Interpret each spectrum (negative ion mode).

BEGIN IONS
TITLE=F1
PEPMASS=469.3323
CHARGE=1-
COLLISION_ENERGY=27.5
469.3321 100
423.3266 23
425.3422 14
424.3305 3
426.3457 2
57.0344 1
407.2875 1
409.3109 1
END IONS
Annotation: Ion formula C30H45O4-; adduct and structure open. Confidence 1.00.
Peaks: 469.3321 precursor; 425.3422 C29H45O2- (loss of CO2); 423.3266 C29H43O2- (loss of CH2O2); 409.3109 C28H41O2- (loss of C2H4O2); 57.0344 C3H5O-

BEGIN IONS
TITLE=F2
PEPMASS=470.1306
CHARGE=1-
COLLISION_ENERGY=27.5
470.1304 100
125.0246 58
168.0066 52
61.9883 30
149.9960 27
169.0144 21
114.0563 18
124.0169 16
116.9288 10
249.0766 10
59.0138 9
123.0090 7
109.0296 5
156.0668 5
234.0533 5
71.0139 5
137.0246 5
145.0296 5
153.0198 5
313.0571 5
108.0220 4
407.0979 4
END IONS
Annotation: Level 4: C20H24NO12-.
Peaks: 470.1304 precursor; 407.0979 C19H19O10- (loss of CH5NO2); 313.0571 C13H13O9-; 249.0766 C13H13O5-; 169.0144 C7H5O5-; 168.0066 C7H4O5-•; 156.0668 C7H10NO3-; 153.0198 C7H5O4-; 145.0296 C9H5O2-; 137.0246 C7H5O3-; 125.0246 C6H5O3-; 124.0169 C6H4O3-•; 114.0563 C5H8NO2-; 109.0296 C6H5O2-; 71.0139 C3H3O2-; 59.0138 C2H3O2-

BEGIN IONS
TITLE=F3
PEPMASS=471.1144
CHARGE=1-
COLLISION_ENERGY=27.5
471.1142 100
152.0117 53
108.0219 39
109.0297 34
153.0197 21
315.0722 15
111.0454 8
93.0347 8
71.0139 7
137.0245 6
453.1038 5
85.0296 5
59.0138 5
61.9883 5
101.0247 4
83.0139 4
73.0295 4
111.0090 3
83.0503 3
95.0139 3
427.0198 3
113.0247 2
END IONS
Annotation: Likely formula C20H24O13 ([M-H]-, ion C20H23O13-). Confidence 0.99.
Peaks: 471.1142 precursor; 453.1038 C20H21O12- (loss of H2O); 315.0722 C13H15O9-; 153.0197 C7H5O4-; 152.0117 C7H4O4-•; 137.0245 C7H5O3-; 113.0247 C5H5O3-; 111.0454 C6H7O2-; 111.0090 C5H3O3-; 109.0297 C6H5O2-; 108.0219 C6H4O2-•; 101.0247 C4H5O3-; 95.0139 C5H3O2-; 93.0347 C6H5O-; 85.0296 C4H5O2-; 83.0503 C5H7O-; 83.0139 C4H3O2-; 73.0295 C3H5O2-; 71.0139 C3H3O2-; 59.0138 C2H3O2-

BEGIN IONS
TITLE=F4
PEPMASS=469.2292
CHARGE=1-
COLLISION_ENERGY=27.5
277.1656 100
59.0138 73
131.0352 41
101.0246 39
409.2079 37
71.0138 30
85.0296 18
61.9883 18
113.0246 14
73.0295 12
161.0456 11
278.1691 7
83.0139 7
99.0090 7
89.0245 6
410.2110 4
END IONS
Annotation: Ion formula C20H37O12-; adduct and structure open. Likely class: Fatty Acyls. Confidence 1.00.
Peaks: 409.2079 C18H33O10- (loss of C2H4O2); 277.1656 C13H25O6-; 161.0456 C6H9O5-; 131.0352 C5H7O4-; 113.0246 C5H5O3-; 101.0246 C4H5O3-; 99.0090 C4H3O3-; 89.0245 C3H5O3-; 85.0296 C4H5O2-; 83.0139 C4H3O2-; 73.0295 C3H5O2-; 71.0138 C3H3O2-; 59.0138 C2H3O2-

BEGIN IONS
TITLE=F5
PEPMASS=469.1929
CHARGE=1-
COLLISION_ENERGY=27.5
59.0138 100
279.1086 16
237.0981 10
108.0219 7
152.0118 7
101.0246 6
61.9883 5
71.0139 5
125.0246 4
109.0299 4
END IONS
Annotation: Ion formula C19H33O13-; adduct and structure open. Confidence 0.98.
Peaks: 279.1086 C11H19O8-; 237.0981 C9H17O7-; 125.0246 C6H5O3-; 109.0299 C6H5O2-; 101.0246 C4H5O3-; 71.0139 C3H3O2-; 59.0138 C2H3O2-

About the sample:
Study organism: Quercus aliena var. acutiserrata
Instrument: Q Exactive
Dataset: Reference metabolome of Quercus aliena var. acutiserrata, several tissues, redundant spectra removed
